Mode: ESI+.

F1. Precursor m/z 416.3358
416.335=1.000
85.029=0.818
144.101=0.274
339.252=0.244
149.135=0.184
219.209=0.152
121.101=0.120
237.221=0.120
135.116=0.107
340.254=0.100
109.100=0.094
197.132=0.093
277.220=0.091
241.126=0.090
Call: Lipid: CAR 16:0;O (C23H45NO5, [M+H]+). RT 2.7 min.

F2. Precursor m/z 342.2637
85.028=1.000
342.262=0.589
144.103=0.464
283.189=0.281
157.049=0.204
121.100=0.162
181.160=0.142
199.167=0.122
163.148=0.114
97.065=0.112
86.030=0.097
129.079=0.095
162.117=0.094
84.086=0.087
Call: Level 3: CAR 12:1 | C19H35NO4 | [M+H]+. RT 2.8 min.

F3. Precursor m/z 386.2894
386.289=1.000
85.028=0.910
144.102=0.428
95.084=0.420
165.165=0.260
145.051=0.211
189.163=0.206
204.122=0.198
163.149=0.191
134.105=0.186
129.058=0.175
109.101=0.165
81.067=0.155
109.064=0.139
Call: acylcarnitine; CAR 14:1;O; C21H39NO5; [M+H]+. RT 2.8 min.

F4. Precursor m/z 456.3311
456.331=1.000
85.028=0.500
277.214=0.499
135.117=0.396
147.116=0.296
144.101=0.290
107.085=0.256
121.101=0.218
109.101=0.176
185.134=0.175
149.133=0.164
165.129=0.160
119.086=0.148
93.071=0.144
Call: Fragments are those of a acylcarnitine. Mass fits CAR 18:2;O2, C25H45NO6, as [M+H]+. RT 2.8 min.

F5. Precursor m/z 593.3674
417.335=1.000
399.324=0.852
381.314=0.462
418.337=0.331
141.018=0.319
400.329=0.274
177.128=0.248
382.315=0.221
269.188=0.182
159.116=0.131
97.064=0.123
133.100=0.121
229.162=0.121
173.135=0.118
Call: C33H53O9+; most likely C33H52O9 as [M+H]+. No structure assigned. Likely class: Steroids and steroid derivatives. Confidence 0.96. RT 2.9 min.

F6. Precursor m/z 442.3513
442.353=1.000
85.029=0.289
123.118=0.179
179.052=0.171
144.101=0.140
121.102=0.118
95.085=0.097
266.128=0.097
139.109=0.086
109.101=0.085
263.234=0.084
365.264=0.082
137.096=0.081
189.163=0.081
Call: Level 3: CAR 18:1;O | C25H47NO5 | [M+H]+. The places of the oxygens and of any double bond are not determined. RT 2.9 min.

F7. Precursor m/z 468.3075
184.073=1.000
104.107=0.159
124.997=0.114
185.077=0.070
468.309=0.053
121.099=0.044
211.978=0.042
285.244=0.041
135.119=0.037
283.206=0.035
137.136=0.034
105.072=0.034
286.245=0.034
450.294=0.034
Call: Level 3: LPC 14:0 | C22H46NO7P | [M+H]+. RT 3.0 min.

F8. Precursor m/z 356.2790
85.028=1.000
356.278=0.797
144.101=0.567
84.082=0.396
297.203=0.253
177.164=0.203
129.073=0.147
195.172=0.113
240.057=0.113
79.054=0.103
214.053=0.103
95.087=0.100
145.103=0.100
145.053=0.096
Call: Fragments are those of a acylcarnitine. Mass fits CAR 13:1, C20H37NO4, as [M+H]+. RT 3.0 min.

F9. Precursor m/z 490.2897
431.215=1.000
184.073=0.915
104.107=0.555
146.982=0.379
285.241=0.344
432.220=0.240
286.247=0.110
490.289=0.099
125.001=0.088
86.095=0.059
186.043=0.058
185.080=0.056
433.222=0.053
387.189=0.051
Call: Tentative: LPC 14:0 (C22H46NO7P, [M+Na]+). Belongs to lysophosphatidylcholine. RT 3.0 min.

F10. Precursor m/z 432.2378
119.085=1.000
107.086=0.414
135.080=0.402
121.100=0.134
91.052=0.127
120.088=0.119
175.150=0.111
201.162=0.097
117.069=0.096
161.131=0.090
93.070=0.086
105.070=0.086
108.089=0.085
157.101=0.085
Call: Ion formula C24H34NO6+; adduct and structure open. Confidence 0.96. RT 3.1 min.

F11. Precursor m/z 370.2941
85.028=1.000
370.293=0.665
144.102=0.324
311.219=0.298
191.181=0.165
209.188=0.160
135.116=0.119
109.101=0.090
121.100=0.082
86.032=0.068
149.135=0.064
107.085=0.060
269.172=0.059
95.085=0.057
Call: Level 3: CAR 14:1 | C21H39NO4 | [M+H]+. Double-bond position and branching are not determined. RT 3.2 min.

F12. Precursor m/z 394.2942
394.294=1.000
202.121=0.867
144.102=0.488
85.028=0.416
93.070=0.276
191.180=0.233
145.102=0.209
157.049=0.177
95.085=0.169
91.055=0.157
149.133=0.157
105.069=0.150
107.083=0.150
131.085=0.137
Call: Ion formula C23H40NO4+; adduct and structure open. Likely class: Fatty Acyls. Confidence 1.00. RT 3.3 min.

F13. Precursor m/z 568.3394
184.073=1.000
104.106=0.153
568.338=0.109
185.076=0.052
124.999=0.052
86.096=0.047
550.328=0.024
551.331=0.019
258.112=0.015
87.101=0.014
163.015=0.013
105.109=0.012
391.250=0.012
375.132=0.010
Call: Level 3: LPC 22:6 | C30H50NO7P | [M+H]+. Double-bond position and branching are not determined. RT 3.4 min.

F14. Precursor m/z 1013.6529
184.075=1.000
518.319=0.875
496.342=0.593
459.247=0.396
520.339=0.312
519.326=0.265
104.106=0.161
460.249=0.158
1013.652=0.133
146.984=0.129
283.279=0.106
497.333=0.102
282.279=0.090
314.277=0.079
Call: Ion formula C48H100N2NaO14P2+; adduct and structure open. Likely class: Glycerophospholipids. Confidence 0.99. RT 3.5 min.

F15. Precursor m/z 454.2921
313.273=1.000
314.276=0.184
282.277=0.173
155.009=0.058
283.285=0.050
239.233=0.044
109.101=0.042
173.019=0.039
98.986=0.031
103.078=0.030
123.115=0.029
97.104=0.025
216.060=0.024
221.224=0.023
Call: Lipid: LPE 16:0 (C21H44NO7P, [M+H]+). RT 3.5 min.

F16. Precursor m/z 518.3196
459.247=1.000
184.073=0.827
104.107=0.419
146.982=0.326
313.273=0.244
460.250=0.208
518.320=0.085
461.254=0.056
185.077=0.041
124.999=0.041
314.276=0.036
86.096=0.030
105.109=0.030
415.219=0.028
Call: Tentative: LPC 16:0 (C24H50NO7P, [M+Na]+). Branching and the place of the chain on the backbone are not determined. Compound class: lysophosphatidylcholine. May be an in-source fragment of F14. RT 3.6 min.

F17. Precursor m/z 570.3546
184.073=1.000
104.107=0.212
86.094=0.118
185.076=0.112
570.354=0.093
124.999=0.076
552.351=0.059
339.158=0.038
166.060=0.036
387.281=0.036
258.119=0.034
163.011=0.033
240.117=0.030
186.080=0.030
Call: LPC 22:5, C30H52NO7P, [M+H]+; lysophosphatidylcholine by its class-specific fragments. RT 3.6 min.

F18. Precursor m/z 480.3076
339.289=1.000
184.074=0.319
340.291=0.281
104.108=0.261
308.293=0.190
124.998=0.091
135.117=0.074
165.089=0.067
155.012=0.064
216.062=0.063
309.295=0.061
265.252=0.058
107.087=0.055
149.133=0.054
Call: Ion formula C23H47NO7P+; adduct and structure open. Likely class: Glycerophospholipids. Confidence 1.00. RT 3.7 min.

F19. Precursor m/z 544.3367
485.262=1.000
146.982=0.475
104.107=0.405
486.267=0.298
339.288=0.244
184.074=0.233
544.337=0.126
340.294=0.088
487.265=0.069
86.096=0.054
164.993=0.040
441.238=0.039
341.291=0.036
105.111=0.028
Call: Ion formula C26H52NNaO7P+; adduct and structure open. Likely class: Glycerophospholipids. Confidence 1.00. RT 3.7 min.

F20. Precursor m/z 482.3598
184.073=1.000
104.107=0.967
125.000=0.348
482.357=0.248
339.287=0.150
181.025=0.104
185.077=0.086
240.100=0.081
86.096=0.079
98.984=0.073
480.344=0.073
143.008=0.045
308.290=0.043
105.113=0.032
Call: [M+H]+ of C24H52NO6P. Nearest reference: LPC O-16:0; the fit is partial. (ether lysophosphatidylcholine). RT 3.8 min.

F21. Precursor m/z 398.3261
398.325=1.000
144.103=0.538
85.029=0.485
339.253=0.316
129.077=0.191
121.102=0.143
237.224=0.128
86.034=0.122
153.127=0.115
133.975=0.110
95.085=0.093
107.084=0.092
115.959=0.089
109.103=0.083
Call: Fragments are those of a acylcarnitine. Mass fits CAR 16:1, C23H43NO4, as [M+H]+. RT 3.9 min.

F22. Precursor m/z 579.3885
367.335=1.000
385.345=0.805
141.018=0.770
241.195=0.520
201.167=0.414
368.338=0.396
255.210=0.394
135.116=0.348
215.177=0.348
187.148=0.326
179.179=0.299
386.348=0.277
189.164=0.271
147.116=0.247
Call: Ion formula C33H55O8+; adduct and structure open. Likely class: Steroids and steroid derivatives. Confidence 0.99. RT 3.9 min.

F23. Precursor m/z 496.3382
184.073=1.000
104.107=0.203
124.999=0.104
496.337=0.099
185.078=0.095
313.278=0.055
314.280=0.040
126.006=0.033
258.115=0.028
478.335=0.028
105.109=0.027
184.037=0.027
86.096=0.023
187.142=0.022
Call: lysophosphatidylcholine; LPC 16:0; C24H50NO7P; [M+H]+. RT 4.0 min.

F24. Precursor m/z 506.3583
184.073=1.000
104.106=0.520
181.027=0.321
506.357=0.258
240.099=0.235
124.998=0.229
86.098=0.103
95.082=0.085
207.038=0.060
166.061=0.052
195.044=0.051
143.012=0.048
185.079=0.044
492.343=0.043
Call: Lipid LPC O-18:2 (C26H52NO6P, [M+H]+); chains and positions are not fixed. Confidence 0.91. RT 4.0 min.

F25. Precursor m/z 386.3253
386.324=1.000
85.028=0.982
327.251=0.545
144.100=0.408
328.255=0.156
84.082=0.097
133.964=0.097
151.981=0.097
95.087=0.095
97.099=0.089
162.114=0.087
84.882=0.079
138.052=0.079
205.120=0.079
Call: [M+H]+ of CAR 15:0, C22H43NO4 (rule-based lipid annotation). The spectrum gives chain length, not branching or attachment site. RT 4.0 min.

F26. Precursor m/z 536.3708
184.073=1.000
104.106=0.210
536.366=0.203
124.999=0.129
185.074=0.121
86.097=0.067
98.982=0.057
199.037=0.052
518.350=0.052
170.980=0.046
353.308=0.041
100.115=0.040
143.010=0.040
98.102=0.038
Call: lysophosphatidylcholine; LPC 19:1; C27H54NO7P; [M+H]+. RT 4.1 min.

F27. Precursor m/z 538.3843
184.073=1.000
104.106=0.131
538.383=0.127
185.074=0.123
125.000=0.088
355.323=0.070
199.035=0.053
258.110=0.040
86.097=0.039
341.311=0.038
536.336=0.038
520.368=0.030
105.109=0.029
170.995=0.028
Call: Lipid: LPC 19:0 (C27H56NO7P, [M+H]+). RT 4.1 min.

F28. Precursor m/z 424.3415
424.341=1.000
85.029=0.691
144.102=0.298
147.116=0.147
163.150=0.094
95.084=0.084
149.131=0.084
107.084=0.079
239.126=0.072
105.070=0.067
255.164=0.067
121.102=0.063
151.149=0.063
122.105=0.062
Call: Ion formula C25H46NO4+; adduct and structure open. Likely class: Fatty Acyls. Confidence 0.99. RT 4.2 min.

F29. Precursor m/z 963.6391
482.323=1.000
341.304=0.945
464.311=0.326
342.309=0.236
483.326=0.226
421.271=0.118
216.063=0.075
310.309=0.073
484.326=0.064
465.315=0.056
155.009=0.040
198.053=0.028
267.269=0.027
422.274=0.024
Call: Ion formula C46H97N2O14P2+; adduct and structure open. Likely class: Glycerophospholipids. Confidence 0.95. RT 4.2 min.

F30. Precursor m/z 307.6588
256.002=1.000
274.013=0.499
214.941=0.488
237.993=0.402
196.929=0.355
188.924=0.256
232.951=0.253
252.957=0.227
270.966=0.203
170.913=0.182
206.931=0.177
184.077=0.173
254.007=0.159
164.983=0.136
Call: Unknown. RT 4.3 min.

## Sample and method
Sample origin: Mus musculus
Instrument: impact
Study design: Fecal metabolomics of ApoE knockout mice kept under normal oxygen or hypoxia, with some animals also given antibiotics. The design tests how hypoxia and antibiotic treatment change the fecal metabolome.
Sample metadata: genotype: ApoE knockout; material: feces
Dataset: ApoE-Knockout Mice Hypoxia Antibiotics
Accession: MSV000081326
